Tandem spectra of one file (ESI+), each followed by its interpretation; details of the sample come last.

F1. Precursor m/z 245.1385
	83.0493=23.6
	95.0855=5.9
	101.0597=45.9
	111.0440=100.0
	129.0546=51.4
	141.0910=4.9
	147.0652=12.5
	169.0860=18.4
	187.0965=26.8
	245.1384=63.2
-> Composition C12H21O5+; not identified further. It comes off at 4.5 min.
Peak formulas, by exact mass: 245.1384 = precursor | 187.0965 = C9H15O4+ (loss of C3H6O) | 169.0860 = C9H13O3+ (loss of C3H8O2) | 147.0652 = C6H11O4+ (loss of C6H10O) | 141.0910 = C8H13O2+ | 129.0546 = C6H9O3+ | 111.0440 = C6H7O2+ | 101.0597 = C5H9O2+ | 95.0855 = C7H11+ | 83.0493 = C5H7O+

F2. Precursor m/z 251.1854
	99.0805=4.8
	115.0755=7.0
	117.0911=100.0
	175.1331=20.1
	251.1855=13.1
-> Composition C12H27O5+; not identified further. Class: Organooxygen compounds. It comes off at 4.5 min.
Peak formulas, by exact mass: 251.1855 = precursor | 175.1331 = C9H19O3+ (loss of C3H8O2) | 117.0911 = C6H13O2+ | 115.0755 = C6H11O2+ | 99.0805 = C6H11O+

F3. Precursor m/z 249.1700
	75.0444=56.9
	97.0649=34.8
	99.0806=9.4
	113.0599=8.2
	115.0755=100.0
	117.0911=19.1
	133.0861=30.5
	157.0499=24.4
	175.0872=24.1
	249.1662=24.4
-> Likely formula C12H24O5 ([M+H]+, ion C12H25O5+). It comes off at 4.5 min.
Peak formulas, by exact mass: 133.0861 = C6H13O3+ | 117.0911 = C6H13O2+ | 115.0755 = C6H11O2+ | 113.0599 = C6H9O2+ | 99.0806 = C6H11O+ | 97.0649 = C6H9O+ | 75.0444 = C3H7O2+

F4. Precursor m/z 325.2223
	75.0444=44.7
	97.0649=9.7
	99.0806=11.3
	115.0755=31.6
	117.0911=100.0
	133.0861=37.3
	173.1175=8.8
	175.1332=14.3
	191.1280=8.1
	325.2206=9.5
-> Likely formula C15H32O7 ([M+H]+, ion C15H33O7+). It comes off at 4.6 min.
Peak formulas, by exact mass: 325.2206 = precursor | 191.1280 = C9H19O4+ | 175.1332 = C9H19O3+ | 173.1175 = C9H17O3+ | 133.0861 = C6H13O3+ | 117.0911 = C6H13O2+ | 115.0755 = C6H11O2+ | 99.0806 = C6H11O+ | 97.0649 = C6H9O+ | 75.0444 = C3H7O2+
Ranked candidates for C15H32O7 [M+H]+: CC(CO)OCC(C)OCC(C)OCC(C)OCC(O)CO (in silico): 0.06 | CC(O)COC(C)COC(C)COC(C)COCC(O)CO (in silico): 0.06 | other: 0.88

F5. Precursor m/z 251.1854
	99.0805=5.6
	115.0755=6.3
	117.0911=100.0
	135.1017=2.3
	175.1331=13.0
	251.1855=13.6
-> Composition C12H27O5+; not identified further. It comes off at 4.6 min.
Peak formulas, by exact mass: 251.1855 = precursor | 175.1331 = C9H19O3+ (loss of C3H8O2) | 117.0911 = C6H13O2+ | 115.0755 = C6H11O2+ | 99.0805 = C6H11O+

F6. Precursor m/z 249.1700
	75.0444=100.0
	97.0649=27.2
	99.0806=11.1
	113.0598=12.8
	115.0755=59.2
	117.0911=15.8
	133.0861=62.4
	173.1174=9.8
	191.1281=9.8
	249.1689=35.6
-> Composition C12H25O5+; not identified further. It comes off at 4.6 min.
Peak formulas, by exact mass: 249.1689 = precursor | 191.1281 = C9H19O4+ (loss of C3H6O) | 173.1174 = C9H17O3+ (loss of C3H8O2) | 133.0861 = C6H13O3+ | 117.0911 = C6H13O2+ | 115.0755 = C6H11O2+ | 113.0598 = C6H9O2+ | 99.0806 = C6H11O+ | 97.0649 = C6H9O+ | 75.0444 = C3H7O2+

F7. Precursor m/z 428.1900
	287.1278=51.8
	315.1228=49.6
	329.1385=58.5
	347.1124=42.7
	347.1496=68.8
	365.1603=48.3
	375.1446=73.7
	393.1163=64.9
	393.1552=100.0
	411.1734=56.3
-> Likely formula C20H26O9 ([M+NH4]+, ion C20H30NO9+). It comes off at 4.7 min.
Peak formulas, by exact mass: 393.1552 = C20H25O8+ (loss of H2O + NH3) | 375.1446 = C20H23O7+ (loss of 2 H2O + NH3) | 365.1603 = C19H25O7+ (loss of CH5NO2) | 347.1496 = C19H23O6+ (loss of CH7NO3) | 347.1124 = C18H19O7+ (loss of C2H11NO2) | 329.1385 = C19H21O5+ (loss of CH9NO4) | 315.1228 = C18H19O5+ | 287.1278 = C17H19O4+

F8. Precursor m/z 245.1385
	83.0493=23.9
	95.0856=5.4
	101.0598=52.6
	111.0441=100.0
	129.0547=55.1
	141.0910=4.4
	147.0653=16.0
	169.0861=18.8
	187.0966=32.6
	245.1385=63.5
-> Composition C12H21O5+; not identified further. It comes off at 4.7 min.
Peak formulas, by exact mass: 245.1385 = precursor | 187.0966 = C9H15O4+ (loss of C3H6O) | 169.0861 = C9H13O3+ (loss of C3H8O2) | 147.0653 = C6H11O4+ (loss of C6H10O) | 141.0910 = C8H13O2+ | 129.0547 = C6H9O3+ | 111.0441 = C6H7O2+ | 101.0598 = C5H9O2+ | 95.0856 = C7H11+ | 83.0493 = C5H7O+

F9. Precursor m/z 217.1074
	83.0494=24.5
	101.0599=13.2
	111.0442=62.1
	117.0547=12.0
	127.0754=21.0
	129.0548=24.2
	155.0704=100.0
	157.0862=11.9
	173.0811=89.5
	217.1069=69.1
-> Level 4: C10H17O5+. It comes off at 4.8 min.
Peak formulas, by exact mass: 217.1069 = precursor | 173.0811 = C8H13O4+ (loss of C2H4O) | 157.0862 = C8H13O3+ (loss of C2H4O2) | 155.0704 = C8H11O3+ (loss of C2H6O2) | 129.0548 = C6H9O3+ (loss of C4H8O2) | 127.0754 = C7H11O2+ (loss of C3H6O3) | 117.0547 = C5H9O3+ | 111.0442 = C6H7O2+ | 101.0599 = C5H9O2+ | 83.0494 = C5H7O+

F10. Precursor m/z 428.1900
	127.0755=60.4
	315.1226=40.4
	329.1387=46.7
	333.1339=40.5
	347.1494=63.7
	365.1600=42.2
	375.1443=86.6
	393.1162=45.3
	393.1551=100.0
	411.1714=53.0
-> Likely formula C20H26O9 ([M+NH4]+, ion C20H30NO9+). It comes off at 4.8 min.
Peak formulas, by exact mass: 393.1551 = C20H25O8+ (loss of H2O + NH3) | 375.1443 = C20H23O7+ (loss of 2 H2O + NH3) | 365.1600 = C19H25O7+ (loss of CH5NO2) | 347.1494 = C19H23O6+ (loss of CH7NO3) | 333.1339 = C18H21O6+ (loss of C2H9NO3) | 329.1387 = C19H21O5+ (loss of CH9NO4) | 315.1226 = C18H19O5+ | 127.0755 = C7H11O2+

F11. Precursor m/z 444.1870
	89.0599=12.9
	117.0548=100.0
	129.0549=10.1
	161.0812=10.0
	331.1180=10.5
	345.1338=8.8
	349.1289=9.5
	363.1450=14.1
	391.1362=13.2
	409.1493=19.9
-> Likely formula C20H26O10 ([M+NH4]+, ion C20H30NO10+). It comes off at 4.9 min.
Peak formulas, by exact mass: 409.1493 = C20H25O9+ (loss of H2O + NH3) | 363.1450 = C19H23O7+ (loss of CH7NO3) | 349.1289 = C18H21O7+ (loss of C2H9NO3) | 345.1338 = C19H21O6+ (loss of CH9NO4) | 331.1180 = C18H19O6+ | 161.0812 = C7H13O4+ | 129.0549 = C6H9O3+ | 117.0548 = C5H9O3+ | 89.0599 = C4H9O2+

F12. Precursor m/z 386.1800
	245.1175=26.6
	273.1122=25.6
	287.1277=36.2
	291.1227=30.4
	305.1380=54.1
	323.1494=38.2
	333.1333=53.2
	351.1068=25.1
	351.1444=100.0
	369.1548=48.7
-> Likely formula C18H24O8 ([M+NH4]+, ion C18H28NO8+). It comes off at 4.9 min.
Peak formulas, by exact mass: 369.1548 = C18H25O8+ (loss of NH3) | 351.1444 = C18H23O7+ (loss of H2O + NH3) | 333.1333 = C18H21O6+ (loss of 2 H2O + NH3) | 323.1494 = C17H23O6+ (loss of CH5NO2) | 305.1380 = C17H21O5+ (loss of CH7NO3) | 291.1227 = C16H19O5+ (loss of C2H9NO3) | 287.1277 = C17H19O4+ (loss of CH9NO4) | 273.1122 = C16H17O4+ | 245.1175 = C15H17O3+

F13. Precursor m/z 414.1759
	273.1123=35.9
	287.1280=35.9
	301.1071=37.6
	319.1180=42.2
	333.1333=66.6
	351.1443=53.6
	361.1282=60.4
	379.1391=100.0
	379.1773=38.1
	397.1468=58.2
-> Likely formula C19H24O9 ([M+NH4]+, ion C19H28NO9+). It comes off at 5.0 min.
Peak formulas, by exact mass: 379.1391 = C19H23O8+ (loss of H2O + NH3) | 361.1282 = C19H21O7+ (loss of 2 H2O + NH3) | 351.1443 = C18H23O7+ (loss of CH5NO2) | 333.1333 = C18H21O6+ (loss of CH7NO3) | 319.1180 = C17H19O6+ (loss of C2H9NO3) | 301.1071 = C17H17O5+ | 287.1280 = C17H19O4+ | 273.1123 = C16H17O4+

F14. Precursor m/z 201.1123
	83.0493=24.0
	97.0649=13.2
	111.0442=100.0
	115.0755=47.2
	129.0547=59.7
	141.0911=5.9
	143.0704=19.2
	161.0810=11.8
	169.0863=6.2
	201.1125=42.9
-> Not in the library, but it fragments like mesifurane (COC1=C(C)OC(C)C1=O) offset by +58.0419 = +C3H6O. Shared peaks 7, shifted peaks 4. Likely C10H16O4, observed as [M+H]+. The scaffold is a hypothesis. It comes off at 5.1 min.
Peak formulas, by exact mass: 201.1125 = precursor | 169.0863 = C9H13O3+ (loss of CH4O) | 143.0704 = C7H11O3+ (loss of C3H6O) | 141.0911 = C8H13O2+ (loss of C2H4O2) | 129.0547 = C6H9O3+ (loss of C4H8O) | 115.0755 = C6H11O2+ (loss of C4H6O2) | 111.0442 = C6H7O2+ (loss of C4H10O2) | 97.0649 = C6H9O+ | 83.0493 = C5H7O+

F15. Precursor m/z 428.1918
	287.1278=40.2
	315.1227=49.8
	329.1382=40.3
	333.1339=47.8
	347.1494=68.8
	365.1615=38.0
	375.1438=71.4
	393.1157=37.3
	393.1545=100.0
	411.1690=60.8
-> Likely formula C20H26O9 ([M+NH4]+, ion C20H30NO9+). It comes off at 5.1 min.
Peak formulas, by exact mass: 393.1545 = C20H25O8+ (loss of H2O + NH3) | 375.1438 = C20H23O7+ (loss of 2 H2O + NH3) | 347.1494 = C19H23O6+ (loss of CH7NO3) | 333.1339 = C18H21O6+ (loss of C2H9NO3) | 329.1382 = C19H21O5+ (loss of CH9NO4) | 315.1227 = C18H19O5+ | 287.1278 = C17H19O4+

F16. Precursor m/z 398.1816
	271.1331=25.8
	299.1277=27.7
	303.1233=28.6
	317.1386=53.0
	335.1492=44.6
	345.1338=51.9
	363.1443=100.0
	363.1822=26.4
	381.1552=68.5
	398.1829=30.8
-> Likely formula C19H24O8 ([M+NH4]+, ion C19H28NO8+). It comes off at 5.1 min.
Peak formulas, by exact mass: 398.1829 = precursor | 381.1552 = C19H25O8+ (loss of NH3) | 363.1443 = C19H23O7+ (loss of H2O + NH3) | 345.1338 = C19H21O6+ (loss of 2 H2O + NH3) | 335.1492 = C18H23O6+ (loss of CH5NO2) | 317.1386 = C18H21O5+ (loss of CH7NO3) | 303.1233 = C17H19O5+ (loss of C2H9NO3) | 299.1277 = C18H19O4+ (loss of CH9NO4) | 271.1331 = C17H19O3+

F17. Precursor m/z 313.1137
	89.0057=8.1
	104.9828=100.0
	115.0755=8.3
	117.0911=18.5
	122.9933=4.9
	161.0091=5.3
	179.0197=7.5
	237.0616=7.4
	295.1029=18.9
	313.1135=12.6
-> Likely formula C12H24O5S2 ([M+H]+, ion C12H25O5S2+). It comes off at 5.2 min.
Peak formulas, by exact mass: 313.1135 = precursor | 295.1029 = C12H23O4S2+ (loss of H2O) | 237.0616 = C9H17O3S2+ (loss of C3H8O2) | 179.0197 = C6H11O2S2+ | 161.0091 = C6H9OS2+ | 122.9933 = C3H7OS2+ | 117.0911 = C6H13O2+ | 115.0755 = C6H11O2+ | 89.0057 = C3H5OS+

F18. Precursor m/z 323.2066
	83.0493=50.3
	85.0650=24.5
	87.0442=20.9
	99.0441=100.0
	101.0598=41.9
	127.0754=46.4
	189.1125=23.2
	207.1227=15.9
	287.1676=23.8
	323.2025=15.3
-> Composition C15H31O7+; not identified further. It comes off at 5.2 min.
Peak formulas, by exact mass: 207.1227 = C9H19O5+ | 189.1125 = C9H17O4+ | 127.0754 = C7H11O2+ | 101.0598 = C5H9O2+ | 99.0441 = C5H7O2+ | 87.0442 = C4H7O2+ | 85.0650 = C5H9O+ | 83.0493 = C5H7O+

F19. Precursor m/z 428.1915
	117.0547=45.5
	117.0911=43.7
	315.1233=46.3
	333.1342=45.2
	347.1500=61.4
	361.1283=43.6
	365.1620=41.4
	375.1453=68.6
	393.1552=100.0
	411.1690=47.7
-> Likely formula C20H26O9 ([M+NH4]+, ion C20H30NO9+). It comes off at 5.3 min.
Peak formulas, by exact mass: 393.1552 = C20H25O8+ (loss of H2O + NH3) | 375.1453 = C20H23O7+ (loss of 2 H2O + NH3) | 361.1283 = C19H21O7+ (loss of CH9NO2) | 347.1500 = C19H23O6+ (loss of CH7NO3) | 333.1342 = C18H21O6+ (loss of C2H9NO3) | 315.1233 = C18H19O5+ | 117.0911 = C6H13O2+ | 117.0547 = C5H9O3+

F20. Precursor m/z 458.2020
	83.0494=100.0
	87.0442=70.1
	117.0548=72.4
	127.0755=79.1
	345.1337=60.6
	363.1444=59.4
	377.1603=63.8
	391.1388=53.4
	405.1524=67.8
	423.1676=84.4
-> Likely formula C21H28O10 ([M+NH4]+, ion C21H32NO10+). It comes off at 5.5 min.
Peak formulas, by exact mass: 391.1388 = C20H23O8+ (loss of CH9NO2) | 377.1603 = C20H25O7+ (loss of CH7NO3) | 363.1444 = C19H23O7+ (loss of C2H9NO3) | 345.1337 = C19H21O6+ | 127.0755 = C7H11O2+ | 117.0548 = C5H9O3+ | 87.0442 = C4H7O2+ | 83.0494 = C5H7O+

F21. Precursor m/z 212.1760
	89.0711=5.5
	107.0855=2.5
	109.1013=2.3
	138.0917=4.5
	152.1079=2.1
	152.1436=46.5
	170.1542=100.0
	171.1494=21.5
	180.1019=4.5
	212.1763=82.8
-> Likely formula C11H21N3O ([M+H]+, ion C11H22N3O+). It comes off at 5.6 min.
Peak formulas, by exact mass: 212.1763 = precursor | 171.1494 = C9H19N2O+ (loss of C2H3N) | 170.1542 = C10H20NO+ (loss of CH2N2) | 152.1436 = C10H18N+ (loss of CH4N2O) | 138.0917 = C8H12NO+ (loss of C3H10N2) | 89.0711 = C3H9N2O+

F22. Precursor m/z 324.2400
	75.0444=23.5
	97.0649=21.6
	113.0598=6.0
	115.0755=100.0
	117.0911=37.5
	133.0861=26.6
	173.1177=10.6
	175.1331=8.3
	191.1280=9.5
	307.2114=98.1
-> Likely formula C15H30O6 ([M+NH4]+, ion C15H34NO6+). It comes off at 5.6 min.
Peak formulas, by exact mass: 307.2114 = C15H31O6+ (loss of NH3) | 191.1280 = C9H19O4+ | 175.1331 = C9H19O3+ | 173.1177 = C9H17O3+ | 133.0861 = C6H13O3+ | 117.0911 = C6H13O2+ | 115.0755 = C6H11O2+ | 113.0598 = C6H9O2+ | 97.0649 = C6H9O+ | 75.0444 = C3H7O2+

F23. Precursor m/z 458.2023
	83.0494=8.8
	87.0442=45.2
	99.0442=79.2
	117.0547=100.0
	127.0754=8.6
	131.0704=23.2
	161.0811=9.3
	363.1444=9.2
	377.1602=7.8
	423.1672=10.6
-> Likely formula C21H28O10 ([M+NH4]+, ion C21H32NO10+). It comes off at 5.6 min.
Peak formulas, by exact mass: 377.1602 = C20H25O7+ (loss of CH7NO3) | 363.1444 = C19H23O7+ (loss of C2H9NO3) | 161.0811 = C7H13O4+ | 131.0704 = C6H11O3+ | 127.0754 = C7H11O2+ | 117.0547 = C5H9O3+ | 99.0442 = C5H7O2+ | 87.0442 = C4H7O2+ | 83.0494 = C5H7O+

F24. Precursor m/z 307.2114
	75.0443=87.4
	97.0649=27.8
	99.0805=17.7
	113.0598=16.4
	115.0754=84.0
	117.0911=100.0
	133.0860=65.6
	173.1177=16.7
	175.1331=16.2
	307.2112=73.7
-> Composition C15H31O6+; not identified further. It comes off at 5.6 min.
Peak formulas, by exact mass: 307.2112 = precursor | 175.1331 = C9H19O3+ | 173.1177 = C9H17O3+ | 133.0860 = C6H13O3+ | 117.0911 = C6H13O2+ | 115.0754 = C6H11O2+ | 113.0598 = C6H9O2+ | 99.0805 = C6H11O+ | 97.0649 = C6H9O+ | 75.0443 = C3H7O2+

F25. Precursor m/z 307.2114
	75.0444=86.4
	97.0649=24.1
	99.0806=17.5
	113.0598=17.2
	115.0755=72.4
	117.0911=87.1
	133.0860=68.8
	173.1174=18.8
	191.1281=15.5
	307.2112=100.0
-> Composition C15H31O6+; not identified further. It comes off at 5.7 min.
Peak formulas, by exact mass: 307.2112 = precursor | 191.1281 = C9H19O4+ | 173.1174 = C9H17O3+ | 133.0860 = C6H13O3+ | 117.0911 = C6H13O2+ | 115.0755 = C6H11O2+ | 113.0598 = C6H9O2+ | 99.0806 = C6H11O+ | 97.0649 = C6H9O+ | 75.0444 = C3H7O2+

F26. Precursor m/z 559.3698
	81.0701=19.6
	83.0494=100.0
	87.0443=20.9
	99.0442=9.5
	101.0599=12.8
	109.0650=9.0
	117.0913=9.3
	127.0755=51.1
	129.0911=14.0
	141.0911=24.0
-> Composition C26H55O12+; not identified further. This ion alone may not settle the call. It comes off at 5.8 min.
Peak formulas, by exact mass: 141.0911 = C8H13O2+ | 129.0911 = C7H13O2+ | 127.0755 = C7H11O2+ | 117.0913 = C6H13O2+ | 109.0650 = C7H9O+ | 101.0599 = C5H9O2+ | 99.0442 = C5H7O2+ | 87.0443 = C4H7O2+ | 83.0494 = C5H7O+ | 81.0701 = C6H9+

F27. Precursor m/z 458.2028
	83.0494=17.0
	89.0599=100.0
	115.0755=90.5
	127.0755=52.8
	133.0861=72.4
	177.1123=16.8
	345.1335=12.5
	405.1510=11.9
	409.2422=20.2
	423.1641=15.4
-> Likely formula C21H28O10 ([M+NH4]+, ion C21H32NO10+). It comes off at 5.9 min.
Peak formulas, by exact mass: 423.1641 = C21H27O9+ (loss of H2O + NH3) | 345.1335 = C19H21O6+ | 177.1123 = C8H17O4+ | 133.0861 = C6H13O3+ | 127.0755 = C7H11O2+ | 115.0755 = C6H11O2+ | 89.0599 = C4H9O2+ | 83.0494 = C5H7O+

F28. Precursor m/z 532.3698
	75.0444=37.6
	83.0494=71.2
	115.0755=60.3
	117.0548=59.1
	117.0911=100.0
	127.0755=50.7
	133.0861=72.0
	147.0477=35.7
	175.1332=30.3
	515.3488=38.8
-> Likely formula C24H50O11 ([M+NH4]+, ion C24H54NO11+). It comes off at 5.9 min.
Peak formulas, by exact mass: 175.1332 = C9H19O3+ | 133.0861 = C6H13O3+ | 127.0755 = C7H11O2+ | 117.0911 = C6H13O2+ | 117.0548 = C5H9O3+ | 115.0755 = C6H11O2+ | 83.0494 = C5H7O+ | 75.0444 = C3H7O2+

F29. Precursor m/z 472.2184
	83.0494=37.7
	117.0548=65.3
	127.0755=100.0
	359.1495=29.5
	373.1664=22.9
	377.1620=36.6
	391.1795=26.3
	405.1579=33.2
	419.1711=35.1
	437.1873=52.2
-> Likely formula C22H30O10 ([M+NH4]+, ion C22H34NO10+). It comes off at 6.0 min.
Peak formulas, by exact mass: 419.1711 = C22H27O8+ (loss of 2 H2O + NH3) | 359.1495 = C20H23O6+ | 127.0755 = C7H11O2+ | 117.0548 = C5H9O3+ | 83.0494 = C5H7O+

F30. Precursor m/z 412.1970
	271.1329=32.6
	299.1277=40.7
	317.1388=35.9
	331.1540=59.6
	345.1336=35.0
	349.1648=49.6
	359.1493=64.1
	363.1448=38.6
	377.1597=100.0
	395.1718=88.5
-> Likely formula C20H26O8 ([M+NH4]+, ion C20H30NO8+). It comes off at 6.0 min.
Peak formulas, by exact mass: 395.1718 = C20H27O8+ (loss of NH3) | 377.1597 = C20H25O7+ (loss of H2O + NH3) | 363.1448 = C19H23O7+ (loss of CH7NO) | 359.1493 = C20H23O6+ (loss of 2 H2O + NH3) | 349.1648 = C19H25O6+ (loss of CH5NO2) | 345.1336 = C19H21O6+ (loss of CH9NO2) | 331.1540 = C19H23O5+ (loss of CH7NO3) | 317.1388 = C18H21O5+ (loss of C2H9NO3) | 299.1277 = C18H19O4+ | 271.1329 = C17H19O3+

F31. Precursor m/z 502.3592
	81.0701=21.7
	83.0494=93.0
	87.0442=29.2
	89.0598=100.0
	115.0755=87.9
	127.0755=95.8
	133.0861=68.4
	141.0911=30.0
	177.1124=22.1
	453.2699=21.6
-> Likely formula C23H48O10 ([M+NH4]+, ion C23H52NO10+). It comes off at 6.0 min.
Peak formulas, by exact mass: 177.1124 = C8H17O4+ | 141.0911 = C8H13O2+ | 133.0861 = C6H13O3+ | 127.0755 = C7H11O2+ | 115.0755 = C6H11O2+ | 89.0598 = C4H9O2+ | 87.0442 = C4H7O2+ | 83.0494 = C5H7O+ | 81.0701 = C6H9+

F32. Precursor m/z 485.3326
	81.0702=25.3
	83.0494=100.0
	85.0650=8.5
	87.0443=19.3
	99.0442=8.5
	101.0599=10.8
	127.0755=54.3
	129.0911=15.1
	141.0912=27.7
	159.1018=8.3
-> Likely formula C23H48O10 ([M+H]+, ion C23H49O10+). It comes off at 6.0 min.
Peak formulas, by exact mass: 159.1018 = C8H15O3+ | 141.0912 = C8H13O2+ | 129.0911 = C7H13O2+ | 127.0755 = C7H11O2+ | 101.0599 = C5H9O2+ | 99.0442 = C5H7O2+ | 87.0443 = C4H7O2+ | 85.0650 = C5H9O+ | 83.0494 = C5H7O+ | 81.0702 = C6H9+

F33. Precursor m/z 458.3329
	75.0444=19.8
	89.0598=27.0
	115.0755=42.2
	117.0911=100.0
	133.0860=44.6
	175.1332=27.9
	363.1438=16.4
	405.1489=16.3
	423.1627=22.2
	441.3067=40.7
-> Likely formula C21H44O9 ([M+NH4]+, ion C21H48NO9+). It comes off at 6.1 min.
Peak formulas, by exact mass: 441.3067 = C21H45O9+ (loss of NH3) | 175.1332 = C9H19O3+ | 133.0860 = C6H13O3+ | 117.0911 = C6H13O2+ | 115.0755 = C6H11O2+ | 89.0598 = C4H9O2+ | 75.0444 = C3H7O2+

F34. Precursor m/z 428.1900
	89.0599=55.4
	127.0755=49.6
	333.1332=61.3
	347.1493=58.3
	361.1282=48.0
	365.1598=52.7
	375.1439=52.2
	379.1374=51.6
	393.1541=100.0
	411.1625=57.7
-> Likely formula C20H26O9 ([M+NH4]+, ion C20H30NO9+). It comes off at 6.1 min.
Peak formulas, by exact mass: 393.1541 = C20H25O8+ (loss of H2O + NH3) | 375.1439 = C20H23O7+ (loss of 2 H2O + NH3) | 365.1598 = C19H25O7+ (loss of CH5NO2) | 361.1282 = C19H21O7+ (loss of CH9NO2) | 347.1493 = C19H23O6+ (loss of CH7NO3) | 333.1332 = C18H21O6+ (loss of C2H9NO3) | 127.0755 = C7H11O2+ | 89.0599 = C4H9O2+

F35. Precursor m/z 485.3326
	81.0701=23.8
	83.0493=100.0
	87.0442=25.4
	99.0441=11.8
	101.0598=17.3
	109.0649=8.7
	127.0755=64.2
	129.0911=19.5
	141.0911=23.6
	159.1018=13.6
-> Likely formula C23H48O10 ([M+H]+, ion C23H49O10+). Class: Organooxygen compounds. It comes off at 6.1 min.
Peak formulas, by exact mass: 159.1018 = C8H15O3+ | 141.0911 = C8H13O2+ | 129.0911 = C7H13O2+ | 127.0755 = C7H11O2+ | 109.0649 = C7H9O+ | 101.0598 = C5H9O2+ | 99.0441 = C5H7O2+ | 87.0442 = C4H7O2+ | 83.0493 = C5H7O+ | 81.0701 = C6H9+

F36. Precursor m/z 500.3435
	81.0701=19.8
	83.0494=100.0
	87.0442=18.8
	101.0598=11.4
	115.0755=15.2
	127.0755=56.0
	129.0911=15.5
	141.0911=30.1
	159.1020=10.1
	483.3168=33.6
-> Likely formula C23H46O10 ([M+NH4]+, ion C23H50NO10+). It comes off at 6.2 min.
Peak formulas, by exact mass: 483.3168 = C23H47O10+ (loss of NH3) | 159.1020 = C8H15O3+ | 141.0911 = C8H13O2+ | 129.0911 = C7H13O2+ | 127.0755 = C7H11O2+ | 115.0755 = C6H11O2+ | 101.0598 = C5H9O2+ | 87.0442 = C4H7O2+ | 83.0494 = C5H7O+ | 81.0701 = C6H9+

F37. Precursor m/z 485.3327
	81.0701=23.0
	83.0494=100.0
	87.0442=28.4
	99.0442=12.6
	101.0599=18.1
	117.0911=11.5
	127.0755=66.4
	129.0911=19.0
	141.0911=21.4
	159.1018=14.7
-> Likely formula C23H48O10 ([M+H]+, ion C23H49O10+). It comes off at 6.2 min.
Peak formulas, by exact mass: 159.1018 = C8H15O3+ | 141.0911 = C8H13O2+ | 129.0911 = C7H13O2+ | 127.0755 = C7H11O2+ | 117.0911 = C6H13O2+ | 101.0599 = C5H9O2+ | 99.0442 = C5H7O2+ | 87.0442 = C4H7O2+ | 83.0494 = C5H7O+ | 81.0701 = C6H9+

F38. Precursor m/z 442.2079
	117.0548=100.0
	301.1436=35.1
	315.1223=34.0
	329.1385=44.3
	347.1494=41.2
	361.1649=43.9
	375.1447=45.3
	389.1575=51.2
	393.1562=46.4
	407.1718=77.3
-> Likely formula C21H28O9 ([M+NH4]+, ion C21H32NO9+). It comes off at 6.3 min.
Peak formulas, by exact mass: 407.1718 = C21H27O8+ (loss of H2O + NH3) | 375.1447 = C20H23O7+ (loss of CH9NO2) | 361.1649 = C20H25O6+ (loss of CH7NO3) | 347.1494 = C19H23O6+ (loss of C2H9NO3) | 329.1385 = C19H21O5+ | 315.1223 = C18H19O5+ | 301.1436 = C18H21O4+ | 117.0548 = C5H9O3+

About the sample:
Source given for the study: environmental samples
Instrument: Q Exactive
Extract: solid-phase extraction (PPL)
Setting: coral reef, Moorea
Material: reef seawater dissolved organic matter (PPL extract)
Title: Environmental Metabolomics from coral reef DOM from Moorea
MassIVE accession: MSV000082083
